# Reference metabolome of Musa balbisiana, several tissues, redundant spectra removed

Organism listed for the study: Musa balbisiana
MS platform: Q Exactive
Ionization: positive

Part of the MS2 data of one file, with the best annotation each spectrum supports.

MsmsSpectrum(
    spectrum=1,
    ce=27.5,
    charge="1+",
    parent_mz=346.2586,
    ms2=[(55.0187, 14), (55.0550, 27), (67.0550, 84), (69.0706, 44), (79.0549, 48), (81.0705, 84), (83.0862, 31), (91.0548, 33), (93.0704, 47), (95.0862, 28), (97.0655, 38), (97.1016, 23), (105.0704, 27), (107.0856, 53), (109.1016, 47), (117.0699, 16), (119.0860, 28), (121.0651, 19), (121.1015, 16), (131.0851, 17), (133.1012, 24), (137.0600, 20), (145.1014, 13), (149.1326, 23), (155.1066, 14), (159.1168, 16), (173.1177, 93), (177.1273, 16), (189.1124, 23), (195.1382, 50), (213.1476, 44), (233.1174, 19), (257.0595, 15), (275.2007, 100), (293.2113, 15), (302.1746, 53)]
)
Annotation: Likely formula C18H32O5 ([M+NH4]+, ion C18H36NO5+). Class: Fatty Acyls.
Annotated peaks: m/z 55.0187 C3H3O+; m/z 55.0550 C4H7+; m/z 67.0550 C5H7+; m/z 69.0706 C5H9+; m/z 79.0549 C6H7+; m/z 81.0705 C6H9+; m/z 83.0862 C6H11+; m/z 91.0548 C7H7+; m/z 93.0704 C7H9+; m/z 95.0862 C7H11+; m/z 97.0655 C6H9O+; m/z 97.1016 C7H13+; m/z 105.0704 C8H9+; m/z 107.0856 C8H11+; m/z 109.1016 C8H13+; m/z 117.0699 C9H9+; m/z 119.0860 C9H11+; m/z 121.0651 C8H9O+; m/z 121.1015 C9H13+; m/z 131.0851 C10H11+; m/z 133.1012 C10H13+; m/z 137.0600 C8H9O2+; m/z 145.1014 C11H13+; m/z 149.1326 C11H17+; m/z 155.1066 C9H15O2+; m/z 159.1168 C12H15+; m/z 173.1177 C9H17O3+; m/z 177.1273 C12H17O+; m/z 189.1124 C9H17O4+; m/z 275.2007 C18H27O2+ loss of H9NO3; m/z 293.2113 C18H29O3+ loss of 2 H2O + NH3

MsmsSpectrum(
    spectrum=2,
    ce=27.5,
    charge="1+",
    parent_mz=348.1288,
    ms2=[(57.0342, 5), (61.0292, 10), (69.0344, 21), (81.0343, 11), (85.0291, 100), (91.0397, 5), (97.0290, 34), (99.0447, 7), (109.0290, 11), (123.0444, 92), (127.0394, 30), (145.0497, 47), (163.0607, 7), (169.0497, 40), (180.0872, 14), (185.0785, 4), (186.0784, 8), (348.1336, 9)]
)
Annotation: Likely formula C14H18O9 ([M+NH4]+, ion C14H22NO9+). Class: Organooxygen compounds.
Candidates for C14H18O9 [M+NH4]+, with the chance of each: 17% O=C(O)Cc1ccc(O)c(OC2OC(CO)C(O)C(O)C2O)c1; 15% O=C(O)Cc1ccc(O)cc1OC1OC(CO)C(O)C(O)C1O; 5% Phenylacetic acid + 2O, O-Hex, O=C(O)Cc1cc(O)ccc1OC1OC(CO)C(O)C(O)C1O; 5% O=C(O)Cc1ccc(OC2OC(CO)C(O)C(O)C2O)c(O)c1 (in silico); 58% other
Annotated peaks: m/z 57.0342 C3H5O+; m/z 61.0292 C2H5O2+; m/z 69.0344 C4H5O+; m/z 81.0343 C5H5O+; m/z 85.0291 C4H5O2+; m/z 91.0397 C3H7O3+; m/z 97.0290 C5H5O2+; m/z 99.0447 C5H7O2+; m/z 109.0290 C6H5O2+; m/z 123.0444 C7H7O2+; m/z 127.0394 C6H7O3+; m/z 145.0497 C6H9O4+; m/z 163.0607 C6H11O5+; m/z 169.0497 C8H9O4+; m/z 180.0872 C6H14NO5+; m/z 348.1336 C14H22NO9+ (precursor)

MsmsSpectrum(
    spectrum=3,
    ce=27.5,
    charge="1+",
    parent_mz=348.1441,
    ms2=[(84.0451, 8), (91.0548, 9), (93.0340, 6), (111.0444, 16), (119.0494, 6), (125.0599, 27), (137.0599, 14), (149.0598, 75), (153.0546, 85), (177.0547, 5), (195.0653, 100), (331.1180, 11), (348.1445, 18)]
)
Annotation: Ion formula C18H22NO6+; adduct and structure open.
Annotated peaks: m/z 84.0451 C4H6NO+; m/z 91.0548 C7H7+; m/z 93.0340 C6H5O+; m/z 111.0444 C6H7O2+; m/z 119.0494 C8H7O+; m/z 125.0599 C7H9O2+; m/z 137.0599 C8H9O2+; m/z 149.0598 C9H9O2+; m/z 153.0546 C8H9O3+; m/z 177.0547 C10H9O3+; m/z 195.0653 C10H11O4+; m/z 331.1180 C18H19O6+ loss of NH3; m/z 348.1445 C18H22NO6+ (precursor)

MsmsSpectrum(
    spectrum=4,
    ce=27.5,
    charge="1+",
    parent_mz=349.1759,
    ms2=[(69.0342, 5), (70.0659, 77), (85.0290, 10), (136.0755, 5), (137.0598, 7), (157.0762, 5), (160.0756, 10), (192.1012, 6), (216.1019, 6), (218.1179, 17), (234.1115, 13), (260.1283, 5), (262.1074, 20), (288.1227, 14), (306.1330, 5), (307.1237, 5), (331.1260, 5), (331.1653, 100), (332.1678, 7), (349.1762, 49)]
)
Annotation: Ion formula C18H25N2O5+; adduct and structure open.
Annotated peaks: m/z 69.0342 C4H5O+; m/z 70.0659 C4H8N+; m/z 85.0290 C4H5O2+; m/z 136.0755 C8H10NO+; m/z 137.0598 C8H9O2+; m/z 157.0762 C10H9N2+; m/z 160.0756 C10H10NO+; m/z 216.1019 C13H14NO2+; m/z 218.1179 C13H16NO2+; m/z 260.1283 C15H18NO3+ loss of C3H7NO2; m/z 262.1074 C14H16NO4+ loss of C4H9NO; m/z 288.1227 C16H18NO4+ loss of C2H7NO; m/z 331.1653 C18H23N2O4+ loss of H2O; m/z 349.1762 C18H25N2O5+ (precursor)

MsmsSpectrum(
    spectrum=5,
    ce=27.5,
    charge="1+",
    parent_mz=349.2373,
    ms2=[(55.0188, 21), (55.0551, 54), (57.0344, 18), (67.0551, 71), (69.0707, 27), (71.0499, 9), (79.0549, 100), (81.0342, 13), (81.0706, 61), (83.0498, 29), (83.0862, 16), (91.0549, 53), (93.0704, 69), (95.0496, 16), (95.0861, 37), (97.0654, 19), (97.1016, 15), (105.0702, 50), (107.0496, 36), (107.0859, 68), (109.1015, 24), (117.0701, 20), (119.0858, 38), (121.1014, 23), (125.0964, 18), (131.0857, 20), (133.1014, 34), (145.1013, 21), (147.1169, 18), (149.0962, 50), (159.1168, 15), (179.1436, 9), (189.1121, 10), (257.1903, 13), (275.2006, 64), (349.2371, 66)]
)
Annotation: Ion formula C21H33O4+; adduct and structure open.
Candidates for C21H34O5 [M+H-H2O]+, with the chance of each: 38% CCC=CCC1C(=O)C=CC1CCCCCCCC(=O)OCC(O)CO; 62% other
Annotated peaks: m/z 55.0188 C3H3O+; m/z 55.0551 C4H7+; m/z 57.0344 C3H5O+; m/z 67.0551 C5H7+; m/z 69.0707 C5H9+; m/z 71.0499 C4H7O+; m/z 79.0549 C6H7+; m/z 81.0342 C5H5O+; m/z 81.0706 C6H9+; m/z 83.0498 C5H7O+; m/z 83.0862 C6H11+; m/z 91.0549 C7H7+; m/z 93.0704 C7H9+; m/z 95.0496 C6H7O+; m/z 95.0861 C7H11+; m/z 97.0654 C6H9O+; m/z 97.1016 C7H13+; m/z 105.0702 C8H9+; m/z 107.0496 C7H7O+; m/z 107.0859 C8H11+; m/z 109.1015 C8H13+; m/z 117.0701 C9H9+; m/z 119.0858 C9H11+; m/z 121.1014 C9H13+; m/z 125.0964 C8H13O+; m/z 131.0857 C10H11+; m/z 133.1014 C10H13+; m/z 145.1013 C11H13+; m/z 147.1169 C11H15+; m/z 149.0962 C10H13O+; m/z 159.1168 C12H15+; m/z 179.1436 C12H19O+; m/z 189.1121 C9H17O4+; m/z 257.1903 C18H25O+ loss of C3H8O3; m/z 275.2006 C18H27O2+ loss of C3H6O2; m/z 349.2371 C21H33O4+ (precursor)

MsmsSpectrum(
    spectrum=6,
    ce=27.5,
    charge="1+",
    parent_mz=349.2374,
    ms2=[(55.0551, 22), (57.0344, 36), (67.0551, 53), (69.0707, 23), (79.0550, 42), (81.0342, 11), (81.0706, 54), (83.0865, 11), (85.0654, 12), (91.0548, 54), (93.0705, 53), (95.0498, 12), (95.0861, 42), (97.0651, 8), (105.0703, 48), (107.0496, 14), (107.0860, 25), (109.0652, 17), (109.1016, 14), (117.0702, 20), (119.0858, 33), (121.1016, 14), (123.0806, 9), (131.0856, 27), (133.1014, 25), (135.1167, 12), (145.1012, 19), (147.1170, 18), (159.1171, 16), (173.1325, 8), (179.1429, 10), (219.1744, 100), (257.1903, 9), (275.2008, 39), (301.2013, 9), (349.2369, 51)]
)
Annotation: Ion formula C21H33O4+; adduct and structure open.
Annotated peaks: m/z 55.0551 C4H7+; m/z 57.0344 C3H5O+; m/z 67.0551 C5H7+; m/z 69.0707 C5H9+; m/z 79.0550 C6H7+; m/z 81.0342 C5H5O+; m/z 81.0706 C6H9+; m/z 83.0865 C6H11+; m/z 85.0654 C5H9O+; m/z 91.0548 C7H7+; m/z 93.0705 C7H9+; m/z 95.0498 C6H7O+; m/z 95.0861 C7H11+; m/z 97.0651 C6H9O+; m/z 105.0703 C8H9+; m/z 107.0496 C7H7O+; m/z 107.0860 C8H11+; m/z 109.0652 C7H9O+; m/z 109.1016 C8H13+; m/z 117.0702 C9H9+; m/z 119.0858 C9H11+; m/z 121.1016 C9H13+; m/z 123.0806 C8H11O+; m/z 131.0856 C10H11+; m/z 133.1014 C10H13+; m/z 135.1167 C10H15+; m/z 145.1012 C11H13+; m/z 147.1170 C11H15+; m/z 159.1171 C12H15+; m/z 173.1325 C13H17+; m/z 179.1429 C12H19O+; m/z 219.1744 C15H23O+; m/z 257.1903 C18H25O+ loss of C3H8O3; m/z 275.2008 C18H27O2+ loss of C3H6O2; m/z 349.2369 C21H33O4+ (precursor)

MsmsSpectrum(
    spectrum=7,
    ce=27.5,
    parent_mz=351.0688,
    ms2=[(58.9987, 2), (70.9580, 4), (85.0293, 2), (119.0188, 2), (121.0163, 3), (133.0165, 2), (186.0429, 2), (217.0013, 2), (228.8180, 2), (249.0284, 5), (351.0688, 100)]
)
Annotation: Unassigned.

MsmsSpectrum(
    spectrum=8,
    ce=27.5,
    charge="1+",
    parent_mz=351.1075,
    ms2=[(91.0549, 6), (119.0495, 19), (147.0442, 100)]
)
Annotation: Ion formula C17H19O8+; adduct and structure open. Class: Cinnamic acids and derivatives.
Annotated peaks: m/z 91.0549 C7H7+; m/z 119.0495 C8H7O+; m/z 147.0442 C9H7O2+

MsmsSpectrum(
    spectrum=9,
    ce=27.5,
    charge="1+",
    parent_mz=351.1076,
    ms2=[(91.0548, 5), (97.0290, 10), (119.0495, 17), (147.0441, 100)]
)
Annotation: Ion formula C17H19O8+; adduct and structure open. Class: Cinnamic acids and derivatives.
Annotated peaks: m/z 91.0548 C7H7+; m/z 97.0290 C5H5O2+; m/z 119.0495 C8H7O+; m/z 147.0441 C9H7O2+

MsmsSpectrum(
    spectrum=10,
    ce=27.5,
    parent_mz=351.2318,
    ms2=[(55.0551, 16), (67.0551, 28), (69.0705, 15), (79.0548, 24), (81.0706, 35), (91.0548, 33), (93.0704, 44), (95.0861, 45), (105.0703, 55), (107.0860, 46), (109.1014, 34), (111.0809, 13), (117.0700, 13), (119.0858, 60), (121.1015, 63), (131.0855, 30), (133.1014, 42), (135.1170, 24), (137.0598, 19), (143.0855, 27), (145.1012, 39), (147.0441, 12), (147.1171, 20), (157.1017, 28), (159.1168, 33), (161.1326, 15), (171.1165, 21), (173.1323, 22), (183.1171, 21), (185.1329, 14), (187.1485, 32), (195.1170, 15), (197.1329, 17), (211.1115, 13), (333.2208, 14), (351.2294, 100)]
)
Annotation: No confident match or formula.

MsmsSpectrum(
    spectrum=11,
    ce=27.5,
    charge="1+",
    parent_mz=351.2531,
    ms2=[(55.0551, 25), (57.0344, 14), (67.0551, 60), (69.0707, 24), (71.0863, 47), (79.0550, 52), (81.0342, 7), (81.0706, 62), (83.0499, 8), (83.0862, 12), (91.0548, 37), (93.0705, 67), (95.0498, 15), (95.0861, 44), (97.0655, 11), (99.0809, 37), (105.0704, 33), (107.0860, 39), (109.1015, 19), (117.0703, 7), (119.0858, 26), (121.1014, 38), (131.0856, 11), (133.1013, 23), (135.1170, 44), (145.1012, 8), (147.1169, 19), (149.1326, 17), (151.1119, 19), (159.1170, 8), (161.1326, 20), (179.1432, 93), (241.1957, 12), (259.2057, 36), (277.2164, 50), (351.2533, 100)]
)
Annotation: Ion formula C21H35O4+; adduct and structure open.
Annotated peaks: m/z 55.0551 C4H7+; m/z 57.0344 C3H5O+; m/z 67.0551 C5H7+; m/z 69.0707 C5H9+; m/z 71.0863 C5H11+; m/z 79.0550 C6H7+; m/z 81.0342 C5H5O+; m/z 81.0706 C6H9+; m/z 83.0499 C5H7O+; m/z 83.0862 C6H11+; m/z 91.0548 C7H7+; m/z 93.0705 C7H9+; m/z 95.0498 C6H7O+; m/z 95.0861 C7H11+; m/z 97.0655 C6H9O+; m/z 99.0809 C6H11O+; m/z 105.0704 C8H9+; m/z 107.0860 C8H11+; m/z 109.1015 C8H13+; m/z 117.0703 C9H9+; m/z 119.0858 C9H11+; m/z 121.1014 C9H13+; m/z 131.0856 C10H11+; m/z 133.1013 C10H13+; m/z 135.1170 C10H15+; m/z 145.1012 C11H13+; m/z 147.1169 C11H15+; m/z 149.1326 C11H17+; m/z 151.1119 C10H15O+; m/z 159.1170 C12H15+; m/z 161.1326 C12H17+; m/z 179.1432 C12H19O+; m/z 241.1957 C18H25+; m/z 259.2057 C18H27O+ loss of C3H8O3; m/z 277.2164 C18H29O2+ loss of C3H6O2; m/z 351.2533 C21H35O4+ (precursor)

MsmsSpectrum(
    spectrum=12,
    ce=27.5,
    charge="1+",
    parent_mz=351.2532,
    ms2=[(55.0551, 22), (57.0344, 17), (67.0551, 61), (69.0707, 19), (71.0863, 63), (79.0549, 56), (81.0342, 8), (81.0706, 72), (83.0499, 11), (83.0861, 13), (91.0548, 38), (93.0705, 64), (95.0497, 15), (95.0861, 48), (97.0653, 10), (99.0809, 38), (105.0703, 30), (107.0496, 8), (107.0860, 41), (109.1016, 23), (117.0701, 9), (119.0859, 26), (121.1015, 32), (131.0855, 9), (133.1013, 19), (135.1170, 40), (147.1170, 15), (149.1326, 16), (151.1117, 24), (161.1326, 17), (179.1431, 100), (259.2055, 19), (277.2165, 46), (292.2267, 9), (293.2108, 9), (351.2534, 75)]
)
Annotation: Ion formula C21H35O4+; adduct and structure open.
Annotated peaks: m/z 55.0551 C4H7+; m/z 57.0344 C3H5O+; m/z 67.0551 C5H7+; m/z 69.0707 C5H9+; m/z 71.0863 C5H11+; m/z 79.0549 C6H7+; m/z 81.0342 C5H5O+; m/z 81.0706 C6H9+; m/z 83.0499 C5H7O+; m/z 83.0861 C6H11+; m/z 91.0548 C7H7+; m/z 93.0705 C7H9+; m/z 95.0497 C6H7O+; m/z 95.0861 C7H11+; m/z 97.0653 C6H9O+; m/z 99.0809 C6H11O+; m/z 105.0703 C8H9+; m/z 107.0496 C7H7O+; m/z 107.0860 C8H11+; m/z 109.1016 C8H13+; m/z 117.0701 C9H9+; m/z 119.0859 C9H11+; m/z 121.1015 C9H13+; m/z 131.0855 C10H11+; m/z 133.1013 C10H13+; m/z 135.1170 C10H15+; m/z 147.1170 C11H15+; m/z 149.1326 C11H17+; m/z 151.1117 C10H15O+; m/z 161.1326 C12H17+; m/z 179.1431 C12H19O+; m/z 259.2055 C18H27O+ loss of C3H8O3; m/z 277.2165 C18H29O2+ loss of C3H6O2; m/z 293.2108 C18H29O3+ loss of C3H6O; m/z 351.2534 C21H35O4+ (precursor)

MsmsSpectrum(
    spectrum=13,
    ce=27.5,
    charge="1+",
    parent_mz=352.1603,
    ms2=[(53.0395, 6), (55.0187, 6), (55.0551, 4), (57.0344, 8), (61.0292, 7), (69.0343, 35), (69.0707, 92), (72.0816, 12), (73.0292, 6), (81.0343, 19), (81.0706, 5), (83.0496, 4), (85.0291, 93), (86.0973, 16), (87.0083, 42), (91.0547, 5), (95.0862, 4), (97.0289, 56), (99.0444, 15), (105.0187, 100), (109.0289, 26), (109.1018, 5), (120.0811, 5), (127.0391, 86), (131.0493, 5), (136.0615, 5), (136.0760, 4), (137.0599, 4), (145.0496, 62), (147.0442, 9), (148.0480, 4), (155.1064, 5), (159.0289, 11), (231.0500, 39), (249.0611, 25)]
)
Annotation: Likely formula C14H22O9 ([M+NH4]+, ion C14H26NO9+).
Annotated peaks: m/z 53.0395 C4H5+; m/z 55.0187 C3H3O+; m/z 55.0551 C4H7+; m/z 57.0344 C3H5O+; m/z 61.0292 C2H5O2+; m/z 69.0343 C4H5O+; m/z 69.0707 C5H9+; m/z 73.0292 C3H5O2+; m/z 81.0343 C5H5O+; m/z 81.0706 C6H9+; m/z 83.0496 C5H7O+; m/z 85.0291 C4H5O2+; m/z 87.0083 C3H3O3+; m/z 91.0547 C7H7+; m/z 95.0862 C7H11+; m/z 97.0289 C5H5O2+; m/z 99.0444 C5H7O2+; m/z 105.0187 C3H5O4+; m/z 109.0289 C6H5O2+; m/z 109.1018 C8H13+; m/z 127.0391 C6H7O3+; m/z 131.0493 C9H7O+; m/z 137.0599 C8H9O2+; m/z 145.0496 C6H9O4+; m/z 147.0442 C9H7O2+; m/z 155.1064 C9H15O2+; m/z 159.0289 C6H7O5+; m/z 249.0611 C9H13O8+

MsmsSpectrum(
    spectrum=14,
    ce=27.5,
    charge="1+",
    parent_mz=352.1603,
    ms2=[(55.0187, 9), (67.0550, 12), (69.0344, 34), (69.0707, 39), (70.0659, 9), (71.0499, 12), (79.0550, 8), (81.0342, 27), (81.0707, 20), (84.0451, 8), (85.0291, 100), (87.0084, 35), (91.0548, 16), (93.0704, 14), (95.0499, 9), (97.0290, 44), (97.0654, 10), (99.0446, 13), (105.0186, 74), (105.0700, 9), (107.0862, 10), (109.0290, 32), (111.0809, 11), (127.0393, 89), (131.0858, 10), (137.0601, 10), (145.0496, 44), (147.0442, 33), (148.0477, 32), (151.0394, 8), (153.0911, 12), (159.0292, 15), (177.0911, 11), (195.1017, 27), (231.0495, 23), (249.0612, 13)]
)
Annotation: Likely formula C14H22O9 ([M+NH4]+, ion C14H26NO9+).
Candidates for C14H22O9 [M+NH4]+, with the chance of each: 10% CC(C)=CCOC1OC(COC(=O)CC(=O)O)C(O)C(O)C1O (in silico); 4% C=CC(C)(C)OC1OC(COC(=O)CC(=O)O)C(O)C(O)C1O (in silico); 86% other
Annotated peaks: m/z 55.0187 C3H3O+; m/z 67.0550 C5H7+; m/z 69.0344 C4H5O+; m/z 69.0707 C5H9+; m/z 71.0499 C4H7O+; m/z 79.0550 C6H7+; m/z 81.0342 C5H5O+; m/z 81.0707 C6H9+; m/z 85.0291 C4H5O2+; m/z 87.0084 C3H3O3+; m/z 91.0548 C7H7+; m/z 93.0704 C7H9+; m/z 95.0499 C6H7O+; m/z 97.0290 C5H5O2+; m/z 97.0654 C6H9O+; m/z 99.0446 C5H7O2+; m/z 105.0186 C3H5O4+; m/z 105.0700 C8H9+; m/z 107.0862 C8H11+; m/z 109.0290 C6H5O2+; m/z 111.0809 C7H11O+; m/z 127.0393 C6H7O3+; m/z 131.0858 C10H11+; m/z 137.0601 C8H9O2+; m/z 145.0496 C6H9O4+; m/z 147.0442 C9H7O2+; m/z 151.0394 C8H7O3+; m/z 153.0911 C9H13O2+; m/z 159.0292 C6H7O5+; m/z 177.0911 C11H13O2+; m/z 195.1017 C11H15O3+; m/z 249.0612 C9H13O8+

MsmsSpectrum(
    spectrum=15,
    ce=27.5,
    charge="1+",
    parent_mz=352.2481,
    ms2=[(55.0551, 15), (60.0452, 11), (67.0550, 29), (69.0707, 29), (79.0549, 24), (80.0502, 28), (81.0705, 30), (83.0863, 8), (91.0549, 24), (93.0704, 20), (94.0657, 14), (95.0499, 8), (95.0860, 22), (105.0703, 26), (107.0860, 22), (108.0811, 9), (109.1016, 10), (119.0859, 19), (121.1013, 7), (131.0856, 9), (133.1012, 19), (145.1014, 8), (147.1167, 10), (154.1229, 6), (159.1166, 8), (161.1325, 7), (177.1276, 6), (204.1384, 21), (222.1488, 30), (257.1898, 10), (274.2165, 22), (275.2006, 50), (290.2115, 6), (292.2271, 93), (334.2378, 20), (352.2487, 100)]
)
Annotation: Ion formula C20H34NO4+; adduct and structure open.
Annotated peaks: m/z 55.0551 C4H7+; m/z 60.0452 C2H6NO+; m/z 67.0550 C5H7+; m/z 69.0707 C5H9+; m/z 79.0549 C6H7+; m/z 80.0502 C5H6N+; m/z 81.0705 C6H9+; m/z 83.0863 C6H11+; m/z 91.0549 C7H7+; m/z 93.0704 C7H9+; m/z 94.0657 C6H8N+; m/z 95.0499 C6H7O+; m/z 95.0860 C7H11+; m/z 105.0703 C8H9+; m/z 107.0860 C8H11+; m/z 108.0811 C7H10N+; m/z 109.1016 C8H13+; m/z 119.0859 C9H11+; m/z 121.1013 C9H13+; m/z 131.0856 C10H11+; m/z 133.1012 C10H13+; m/z 145.1014 C11H13+; m/z 147.1167 C11H15+; m/z 154.1229 C9H16NO+; m/z 159.1166 C12H15+; m/z 161.1325 C12H17+; m/z 177.1276 C12H17O+; m/z 204.1384 C13H18NO+; m/z 222.1488 C13H20NO2+; m/z 257.1898 C18H25O+ loss of C2H9NO3; m/z 274.2165 C18H28NO+ loss of C2H6O3; m/z 275.2006 C18H27O2+ loss of C2H7NO2; m/z 290.2115 C18H28NO2+ loss of C2H6O2; m/z 292.2271 C18H30NO2+ loss of C2H4O2; m/z 334.2378 C20H32NO3+ loss of H2O; m/z 352.2487 C20H34NO4+ (precursor)

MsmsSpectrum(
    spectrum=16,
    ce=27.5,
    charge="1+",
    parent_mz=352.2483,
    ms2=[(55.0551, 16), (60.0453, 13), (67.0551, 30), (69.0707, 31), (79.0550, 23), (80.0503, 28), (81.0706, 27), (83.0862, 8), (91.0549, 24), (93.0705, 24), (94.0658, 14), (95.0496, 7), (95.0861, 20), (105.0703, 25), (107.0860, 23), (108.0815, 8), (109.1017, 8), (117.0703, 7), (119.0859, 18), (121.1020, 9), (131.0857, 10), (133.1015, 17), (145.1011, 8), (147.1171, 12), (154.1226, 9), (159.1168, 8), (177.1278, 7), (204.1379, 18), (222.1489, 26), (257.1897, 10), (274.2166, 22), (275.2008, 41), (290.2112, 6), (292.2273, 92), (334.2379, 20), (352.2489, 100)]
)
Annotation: Ion formula C20H34NO4+; adduct and structure open.
Annotated peaks: m/z 55.0551 C4H7+; m/z 60.0453 C2H6NO+; m/z 67.0551 C5H7+; m/z 69.0707 C5H9+; m/z 79.0550 C6H7+; m/z 80.0503 C5H6N+; m/z 81.0706 C6H9+; m/z 83.0862 C6H11+; m/z 91.0549 C7H7+; m/z 93.0705 C7H9+; m/z 94.0658 C6H8N+; m/z 95.0496 C6H7O+; m/z 95.0861 C7H11+; m/z 105.0703 C8H9+; m/z 107.0860 C8H11+; m/z 108.0815 C7H10N+; m/z 109.1017 C8H13+; m/z 117.0703 C9H9+; m/z 119.0859 C9H11+; m/z 121.1020 C9H13+; m/z 131.0857 C10H11+; m/z 133.1015 C10H13+; m/z 145.1011 C11H13+; m/z 147.1171 C11H15+; m/z 154.1226 C9H16NO+; m/z 159.1168 C12H15+; m/z 177.1278 C12H17O+; m/z 204.1379 C13H18NO+; m/z 222.1489 C13H20NO2+; m/z 257.1897 C18H25O+ loss of C2H9NO3; m/z 274.2166 C18H28NO+ loss of C2H6O3; m/z 275.2008 C18H27O2+ loss of C2H7NO2; m/z 290.2112 C18H28NO2+ loss of C2H6O2; m/z 292.2273 C18H30NO2+ loss of C2H4O2; m/z 334.2379 C20H32NO3+ loss of H2O; m/z 352.2489 C20H34NO4+ (precursor)

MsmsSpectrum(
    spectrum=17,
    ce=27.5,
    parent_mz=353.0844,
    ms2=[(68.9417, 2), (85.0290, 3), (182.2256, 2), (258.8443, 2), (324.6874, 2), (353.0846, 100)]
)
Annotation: Unknown.

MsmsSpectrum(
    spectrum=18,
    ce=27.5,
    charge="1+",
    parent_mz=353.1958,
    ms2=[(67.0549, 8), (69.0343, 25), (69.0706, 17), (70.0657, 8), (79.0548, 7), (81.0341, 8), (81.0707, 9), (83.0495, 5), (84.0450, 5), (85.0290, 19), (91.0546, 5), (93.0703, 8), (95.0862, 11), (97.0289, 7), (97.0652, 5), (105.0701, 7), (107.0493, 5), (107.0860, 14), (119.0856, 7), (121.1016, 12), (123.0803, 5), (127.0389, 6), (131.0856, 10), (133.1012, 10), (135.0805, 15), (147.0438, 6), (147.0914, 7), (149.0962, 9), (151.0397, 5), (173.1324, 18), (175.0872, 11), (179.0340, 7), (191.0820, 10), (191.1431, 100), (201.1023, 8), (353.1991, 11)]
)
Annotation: Ion formula C19H29O6+; adduct and structure open.
Annotated peaks: m/z 67.0549 C5H7+; m/z 69.0343 C4H5O+; m/z 69.0706 C5H9+; m/z 79.0548 C6H7+; m/z 81.0341 C5H5O+; m/z 81.0707 C6H9+; m/z 83.0495 C5H7O+; m/z 85.0290 C4H5O2+; m/z 91.0546 C7H7+; m/z 93.0703 C7H9+; m/z 95.0862 C7H11+; m/z 97.0289 C5H5O2+; m/z 97.0652 C6H9O+; m/z 105.0701 C8H9+; m/z 107.0493 C7H7O+; m/z 107.0860 C8H11+; m/z 119.0856 C9H11+; m/z 121.1016 C9H13+; m/z 123.0803 C8H11O+; m/z 127.0389 C6H7O3+; m/z 131.0856 C10H11+; m/z 133.1012 C10H13+; m/z 135.0805 C9H11O+; m/z 147.0438 C9H7O2+; m/z 149.0962 C10H13O+; m/z 151.0397 C8H7O3+; m/z 173.1324 C13H17+; m/z 179.0340 C9H7O4+; m/z 191.1431 C13H19O+; m/z 353.1991 C19H29O6+ (precursor)
